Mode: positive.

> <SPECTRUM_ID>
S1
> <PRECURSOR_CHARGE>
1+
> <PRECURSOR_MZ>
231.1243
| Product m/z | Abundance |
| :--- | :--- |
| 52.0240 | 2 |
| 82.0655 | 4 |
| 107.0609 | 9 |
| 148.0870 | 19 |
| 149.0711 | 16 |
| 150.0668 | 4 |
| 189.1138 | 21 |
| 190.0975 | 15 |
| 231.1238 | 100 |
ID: Ion formula C12H15N4O+; adduct and structure open. Eluted at 306 s.

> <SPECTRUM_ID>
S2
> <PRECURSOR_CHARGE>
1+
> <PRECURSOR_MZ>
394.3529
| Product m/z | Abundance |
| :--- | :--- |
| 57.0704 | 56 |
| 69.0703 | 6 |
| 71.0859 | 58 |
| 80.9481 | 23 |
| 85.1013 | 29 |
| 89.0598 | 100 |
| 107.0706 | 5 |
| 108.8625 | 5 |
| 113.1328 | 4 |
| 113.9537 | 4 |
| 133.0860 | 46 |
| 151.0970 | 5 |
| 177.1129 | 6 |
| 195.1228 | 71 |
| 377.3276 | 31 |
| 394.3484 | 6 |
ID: Likely formula C21H44O5 ([M+NH4]+, ion C21H48NO5+). Eluted at 298 s.
Structure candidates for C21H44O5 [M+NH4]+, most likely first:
2-[2-[2-(2-tridecoxyethoxy)ethoxy]ethoxy]ethanol, CCCCCCCCCCCCCOCCOCCOCCOCCO, p=0.30
2-[2-[2-[2-(11-methyldodecoxy)ethoxy]ethoxy]ethoxy]ethanol, CC(C)CCCCCCCCCCOCCOCCOCCOCCO, p=0.05
something else, p=0.65

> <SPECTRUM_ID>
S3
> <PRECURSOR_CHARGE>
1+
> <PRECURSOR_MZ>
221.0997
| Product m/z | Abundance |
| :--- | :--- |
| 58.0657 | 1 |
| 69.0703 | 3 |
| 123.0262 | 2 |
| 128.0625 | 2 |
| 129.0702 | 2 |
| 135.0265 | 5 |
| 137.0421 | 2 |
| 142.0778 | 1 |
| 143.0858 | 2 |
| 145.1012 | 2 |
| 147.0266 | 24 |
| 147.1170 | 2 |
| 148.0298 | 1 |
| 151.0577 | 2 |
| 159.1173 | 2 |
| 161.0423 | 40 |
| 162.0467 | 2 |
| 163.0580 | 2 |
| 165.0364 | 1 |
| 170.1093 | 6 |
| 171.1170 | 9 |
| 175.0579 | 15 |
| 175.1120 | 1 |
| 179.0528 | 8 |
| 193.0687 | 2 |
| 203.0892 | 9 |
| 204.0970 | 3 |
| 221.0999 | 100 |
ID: Ion formula C13H17OS+; adduct and structure open. Eluted at 178 s.

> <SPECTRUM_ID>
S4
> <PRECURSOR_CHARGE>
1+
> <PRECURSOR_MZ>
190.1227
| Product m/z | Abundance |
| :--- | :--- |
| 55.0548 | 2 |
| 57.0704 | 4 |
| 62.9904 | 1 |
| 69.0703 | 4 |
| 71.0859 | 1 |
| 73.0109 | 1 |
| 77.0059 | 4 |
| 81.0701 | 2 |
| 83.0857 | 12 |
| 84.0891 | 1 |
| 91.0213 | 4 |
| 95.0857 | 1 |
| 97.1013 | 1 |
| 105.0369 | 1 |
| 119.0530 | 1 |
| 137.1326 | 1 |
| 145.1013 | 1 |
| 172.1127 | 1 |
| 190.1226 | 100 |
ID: Ion formula C12H16NO+; adduct and structure open. Eluted at 167 s.

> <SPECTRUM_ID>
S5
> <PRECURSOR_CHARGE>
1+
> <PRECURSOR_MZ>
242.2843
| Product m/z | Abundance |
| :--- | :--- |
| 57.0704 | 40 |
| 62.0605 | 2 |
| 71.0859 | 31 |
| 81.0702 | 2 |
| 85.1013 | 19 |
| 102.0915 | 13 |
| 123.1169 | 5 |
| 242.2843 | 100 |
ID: Ion formula C16H36N+; adduct and structure open. Eluted at 271 s.

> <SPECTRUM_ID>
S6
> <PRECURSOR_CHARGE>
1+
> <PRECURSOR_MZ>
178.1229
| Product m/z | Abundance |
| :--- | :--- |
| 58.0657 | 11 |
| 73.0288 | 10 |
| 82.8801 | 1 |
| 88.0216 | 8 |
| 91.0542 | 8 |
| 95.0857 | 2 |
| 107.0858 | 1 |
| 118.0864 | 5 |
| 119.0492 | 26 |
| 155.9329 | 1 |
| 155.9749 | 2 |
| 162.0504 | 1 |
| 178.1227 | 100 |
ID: Ion formula C11H16NO+; adduct and structure open. Eluted at 226 s.
Structure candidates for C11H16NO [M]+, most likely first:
trimethyl(phenacyl)azanium, C[N+](C)(C)CC(=O)c1ccccc1, p=0.40
(2-formylphenyl)methyl-trimethylazanium, C[N+](C)(C)Cc1ccccc1C=O, p=0.14
(3-formylphenyl)methyl-trimethylazanium, C[N+](C)(C)Cc1cccc(C=O)c1, p=0.10
(4-formylphenyl)methyl-trimethylazanium, C[N+](C)(C)Cc1ccc(C=O)cc1, p=0.03
something else, p=0.33

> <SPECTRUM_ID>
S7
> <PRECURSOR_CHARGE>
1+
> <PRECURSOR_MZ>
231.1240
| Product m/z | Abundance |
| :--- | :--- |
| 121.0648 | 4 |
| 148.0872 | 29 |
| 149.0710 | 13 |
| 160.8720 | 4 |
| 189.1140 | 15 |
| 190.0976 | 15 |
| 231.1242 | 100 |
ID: Ion formula C12H15N4O+; adduct and structure open. Eluted at 275 s.

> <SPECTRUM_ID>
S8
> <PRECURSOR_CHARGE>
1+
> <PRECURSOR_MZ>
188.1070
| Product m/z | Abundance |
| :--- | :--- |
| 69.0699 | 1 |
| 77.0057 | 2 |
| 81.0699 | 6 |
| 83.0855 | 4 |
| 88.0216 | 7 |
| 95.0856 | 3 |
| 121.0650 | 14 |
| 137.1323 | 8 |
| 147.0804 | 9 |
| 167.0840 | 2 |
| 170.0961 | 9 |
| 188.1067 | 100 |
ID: Ion formula C12H14NO+; adduct and structure open. Eluted at 230 s.

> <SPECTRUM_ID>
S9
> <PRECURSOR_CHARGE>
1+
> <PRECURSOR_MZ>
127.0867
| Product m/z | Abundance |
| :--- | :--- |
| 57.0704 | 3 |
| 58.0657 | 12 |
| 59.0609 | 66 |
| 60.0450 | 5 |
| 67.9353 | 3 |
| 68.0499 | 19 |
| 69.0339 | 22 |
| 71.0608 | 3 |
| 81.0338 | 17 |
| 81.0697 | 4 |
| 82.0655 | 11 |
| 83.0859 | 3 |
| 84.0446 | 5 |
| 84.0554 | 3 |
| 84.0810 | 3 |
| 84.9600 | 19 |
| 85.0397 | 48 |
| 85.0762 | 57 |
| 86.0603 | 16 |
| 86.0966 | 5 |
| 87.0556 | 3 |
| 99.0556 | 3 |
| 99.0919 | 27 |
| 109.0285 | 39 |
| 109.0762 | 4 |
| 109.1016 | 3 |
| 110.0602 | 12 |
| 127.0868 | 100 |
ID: Ion formula C6H11N2O+; adduct and structure open. Eluted at 313 s.

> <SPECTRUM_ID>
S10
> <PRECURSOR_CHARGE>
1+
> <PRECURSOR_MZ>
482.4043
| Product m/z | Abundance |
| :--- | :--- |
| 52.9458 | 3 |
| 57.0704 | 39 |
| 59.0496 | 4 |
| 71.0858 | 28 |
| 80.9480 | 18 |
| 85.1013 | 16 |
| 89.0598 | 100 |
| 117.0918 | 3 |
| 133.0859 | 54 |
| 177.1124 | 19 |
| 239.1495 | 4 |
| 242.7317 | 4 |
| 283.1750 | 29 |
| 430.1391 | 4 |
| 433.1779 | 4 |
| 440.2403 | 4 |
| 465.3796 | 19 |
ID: Likely formula C25H52O7 ([M+NH4]+, ion C25H56NO7+). Eluted at 299 s.
Structure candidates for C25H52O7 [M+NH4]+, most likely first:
CCCCCCCCCCCCCOCCOCCOCCOCCOCCOCCO, p=0.30
CC(C)CCCCCCCCCCOCCOCCOCCOCCOCCOCCO, p=0.11
something else, p=0.59

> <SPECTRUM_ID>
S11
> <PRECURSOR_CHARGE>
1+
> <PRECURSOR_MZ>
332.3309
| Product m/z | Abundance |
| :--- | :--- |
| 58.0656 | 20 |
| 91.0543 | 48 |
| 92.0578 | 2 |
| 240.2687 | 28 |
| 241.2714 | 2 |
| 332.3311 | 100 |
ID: Ion formula C23H42N+; adduct and structure open. Eluted at 289 s.

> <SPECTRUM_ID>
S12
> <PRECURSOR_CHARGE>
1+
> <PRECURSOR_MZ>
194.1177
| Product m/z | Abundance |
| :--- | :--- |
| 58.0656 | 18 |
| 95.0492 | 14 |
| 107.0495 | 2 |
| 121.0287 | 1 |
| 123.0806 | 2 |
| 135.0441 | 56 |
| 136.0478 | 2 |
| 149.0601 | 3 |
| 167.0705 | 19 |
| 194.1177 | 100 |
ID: Ion formula C11H16NO2+; adduct and structure open. Eluted at 236 s.

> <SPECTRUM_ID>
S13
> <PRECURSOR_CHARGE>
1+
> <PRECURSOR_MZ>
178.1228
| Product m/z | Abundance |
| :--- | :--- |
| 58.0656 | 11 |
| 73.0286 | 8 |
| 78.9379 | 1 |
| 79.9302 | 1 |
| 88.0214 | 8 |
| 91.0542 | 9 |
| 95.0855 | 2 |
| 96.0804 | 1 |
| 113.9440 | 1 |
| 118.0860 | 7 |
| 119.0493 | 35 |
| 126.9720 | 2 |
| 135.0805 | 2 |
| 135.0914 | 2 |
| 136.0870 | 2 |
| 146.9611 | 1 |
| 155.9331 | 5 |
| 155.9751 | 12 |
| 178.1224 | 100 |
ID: Ion formula C11H16NO+; adduct and structure open. Eluted at 272 s.
Structure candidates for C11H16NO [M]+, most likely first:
trimethyl(phenacyl)azanium, C[N+](C)(C)CC(=O)c1ccccc1, p=0.40
(2-formylphenyl)methyl-trimethylazanium, C[N+](C)(C)Cc1ccccc1C=O, p=0.14
(3-formylphenyl)methyl-trimethylazanium, C[N+](C)(C)Cc1cccc(C=O)c1, p=0.10
(4-formylphenyl)methyl-trimethylazanium, C[N+](C)(C)Cc1ccc(C=O)cc1, p=0.03
something else, p=0.33

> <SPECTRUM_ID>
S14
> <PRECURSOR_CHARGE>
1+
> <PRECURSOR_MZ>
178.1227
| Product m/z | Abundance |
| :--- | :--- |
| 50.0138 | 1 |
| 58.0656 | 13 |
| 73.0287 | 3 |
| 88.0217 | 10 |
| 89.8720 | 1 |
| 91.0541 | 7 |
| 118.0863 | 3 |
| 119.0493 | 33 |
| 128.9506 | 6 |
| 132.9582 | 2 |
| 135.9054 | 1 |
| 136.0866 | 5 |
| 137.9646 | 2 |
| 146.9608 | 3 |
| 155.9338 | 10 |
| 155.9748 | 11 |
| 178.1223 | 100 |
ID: Ion formula C11H16NO+; adduct and structure open. Eluted at 296 s.
Structure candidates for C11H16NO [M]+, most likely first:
trimethyl(phenacyl)azanium, C[N+](C)(C)CC(=O)c1ccccc1, p=0.40
(2-formylphenyl)methyl-trimethylazanium, C[N+](C)(C)Cc1ccccc1C=O, p=0.14
(3-formylphenyl)methyl-trimethylazanium, C[N+](C)(C)Cc1cccc(C=O)c1, p=0.10
(4-formylphenyl)methyl-trimethylazanium, C[N+](C)(C)Cc1ccc(C=O)cc1, p=0.03
something else, p=0.33

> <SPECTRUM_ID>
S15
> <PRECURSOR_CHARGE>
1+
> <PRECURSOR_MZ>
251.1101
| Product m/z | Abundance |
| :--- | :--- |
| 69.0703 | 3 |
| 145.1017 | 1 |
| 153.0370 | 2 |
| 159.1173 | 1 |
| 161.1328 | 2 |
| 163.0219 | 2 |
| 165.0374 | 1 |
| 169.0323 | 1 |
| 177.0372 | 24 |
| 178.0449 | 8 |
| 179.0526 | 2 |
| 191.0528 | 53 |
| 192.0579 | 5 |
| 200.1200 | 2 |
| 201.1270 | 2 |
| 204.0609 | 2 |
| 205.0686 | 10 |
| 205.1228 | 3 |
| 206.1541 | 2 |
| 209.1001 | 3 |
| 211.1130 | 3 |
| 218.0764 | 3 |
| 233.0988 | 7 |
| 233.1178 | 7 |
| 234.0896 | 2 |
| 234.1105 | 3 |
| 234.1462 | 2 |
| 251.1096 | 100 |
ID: Ion formula C14H19O2S+; adduct and structure open. Eluted at 175 s.

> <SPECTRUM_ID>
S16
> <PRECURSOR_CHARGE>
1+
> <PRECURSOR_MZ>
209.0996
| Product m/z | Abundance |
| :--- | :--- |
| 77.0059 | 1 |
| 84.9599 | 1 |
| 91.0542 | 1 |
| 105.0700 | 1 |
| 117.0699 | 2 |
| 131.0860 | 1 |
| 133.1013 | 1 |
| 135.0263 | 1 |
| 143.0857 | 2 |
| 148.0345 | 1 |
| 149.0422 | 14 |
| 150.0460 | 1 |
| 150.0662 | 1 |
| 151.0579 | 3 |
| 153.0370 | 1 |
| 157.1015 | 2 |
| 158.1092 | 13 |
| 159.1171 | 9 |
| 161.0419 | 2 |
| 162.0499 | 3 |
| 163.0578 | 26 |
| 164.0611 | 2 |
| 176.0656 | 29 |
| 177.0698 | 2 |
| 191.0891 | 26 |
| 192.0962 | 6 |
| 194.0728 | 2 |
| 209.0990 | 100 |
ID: Ion formula C12H17OS+; adduct and structure open. Eluted at 173 s.

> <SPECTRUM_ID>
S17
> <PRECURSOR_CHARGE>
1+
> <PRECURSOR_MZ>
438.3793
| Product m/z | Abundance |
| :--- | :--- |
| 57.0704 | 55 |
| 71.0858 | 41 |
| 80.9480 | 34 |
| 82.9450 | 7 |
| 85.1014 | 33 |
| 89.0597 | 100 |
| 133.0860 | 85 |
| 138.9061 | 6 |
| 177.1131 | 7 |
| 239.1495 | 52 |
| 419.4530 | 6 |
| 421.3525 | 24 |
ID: Likely formula C23H48O6 ([M+NH4]+, ion C23H52NO6+). Eluted at 299 s.
Structure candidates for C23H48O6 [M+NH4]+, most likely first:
2-[2-[2-[2-(2-tridecoxyethoxy)ethoxy]ethoxy]ethoxy]ethanol, CCCCCCCCCCCCCOCCOCCOCCOCCOCCO, p=0.30
something else, p=0.70

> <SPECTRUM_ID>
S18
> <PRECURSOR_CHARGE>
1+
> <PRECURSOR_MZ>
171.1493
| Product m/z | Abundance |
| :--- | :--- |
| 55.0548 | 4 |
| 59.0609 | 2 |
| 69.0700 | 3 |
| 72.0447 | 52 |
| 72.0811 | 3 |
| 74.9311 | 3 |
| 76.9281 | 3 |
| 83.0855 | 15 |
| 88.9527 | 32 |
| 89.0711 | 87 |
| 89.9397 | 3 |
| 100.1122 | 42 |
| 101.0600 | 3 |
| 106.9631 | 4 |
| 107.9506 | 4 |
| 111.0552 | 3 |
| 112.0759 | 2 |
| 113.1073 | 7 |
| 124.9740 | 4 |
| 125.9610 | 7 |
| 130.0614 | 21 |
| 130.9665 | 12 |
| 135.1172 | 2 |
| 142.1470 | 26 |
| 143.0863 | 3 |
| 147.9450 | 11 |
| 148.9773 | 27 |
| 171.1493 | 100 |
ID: Likely formula C9H18N2O ([M+H]+, ion C9H19N2O+). Eluted at 237 s.
Structure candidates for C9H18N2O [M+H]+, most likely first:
3-Cyclohexyl-1,1-dimethylurea, CN(C)C(=O)NC1CCCCC1, p=0.33
1-Cyclohexyl-3-ethylurea, CCNC(=O)NC1CCCCC1, p=0.04
something else, p=0.63

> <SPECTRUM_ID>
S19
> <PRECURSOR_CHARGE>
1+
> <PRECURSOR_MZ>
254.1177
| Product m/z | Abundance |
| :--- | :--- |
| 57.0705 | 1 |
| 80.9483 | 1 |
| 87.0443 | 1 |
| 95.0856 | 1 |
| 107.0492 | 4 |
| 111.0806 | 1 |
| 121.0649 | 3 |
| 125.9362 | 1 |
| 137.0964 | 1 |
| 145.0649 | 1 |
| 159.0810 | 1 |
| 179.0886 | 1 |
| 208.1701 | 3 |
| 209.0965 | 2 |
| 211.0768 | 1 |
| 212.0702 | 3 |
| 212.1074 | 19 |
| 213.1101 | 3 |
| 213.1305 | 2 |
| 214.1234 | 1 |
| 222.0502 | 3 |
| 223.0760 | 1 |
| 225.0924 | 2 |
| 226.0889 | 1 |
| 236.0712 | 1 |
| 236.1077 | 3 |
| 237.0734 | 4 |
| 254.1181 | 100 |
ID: Best ion formula, uncertain: C16H16NO2+. Eluted at 197 s.

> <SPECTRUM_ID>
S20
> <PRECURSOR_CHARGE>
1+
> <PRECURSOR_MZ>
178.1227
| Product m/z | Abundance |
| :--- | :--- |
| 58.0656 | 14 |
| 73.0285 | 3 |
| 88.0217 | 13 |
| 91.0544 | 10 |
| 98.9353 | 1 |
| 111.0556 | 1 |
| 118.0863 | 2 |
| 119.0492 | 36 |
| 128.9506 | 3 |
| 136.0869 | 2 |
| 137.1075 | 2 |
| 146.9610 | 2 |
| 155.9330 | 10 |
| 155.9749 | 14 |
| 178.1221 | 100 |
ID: Ion formula C11H16NO+; adduct and structure open. Eluted at 307 s.
Structure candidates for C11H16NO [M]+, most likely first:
trimethyl(phenacyl)azanium, C[N+](C)(C)CC(=O)c1ccccc1, p=0.40
(2-formylphenyl)methyl-trimethylazanium, C[N+](C)(C)Cc1ccccc1C=O, p=0.14
(3-formylphenyl)methyl-trimethylazanium, C[N+](C)(C)Cc1cccc(C=O)c1, p=0.10
(4-formylphenyl)methyl-trimethylazanium, C[N+](C)(C)Cc1ccc(C=O)cc1, p=0.03
something else, p=0.33

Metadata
Source given for the study: environmental samples
Instrument: Q Exactive
Preparation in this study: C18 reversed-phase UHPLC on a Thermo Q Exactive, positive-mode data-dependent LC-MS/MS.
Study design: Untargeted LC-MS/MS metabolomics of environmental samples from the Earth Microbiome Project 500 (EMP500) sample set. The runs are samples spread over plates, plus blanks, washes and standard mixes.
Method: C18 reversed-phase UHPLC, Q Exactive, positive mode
Title: EMP 500 Metabolomics
Tags: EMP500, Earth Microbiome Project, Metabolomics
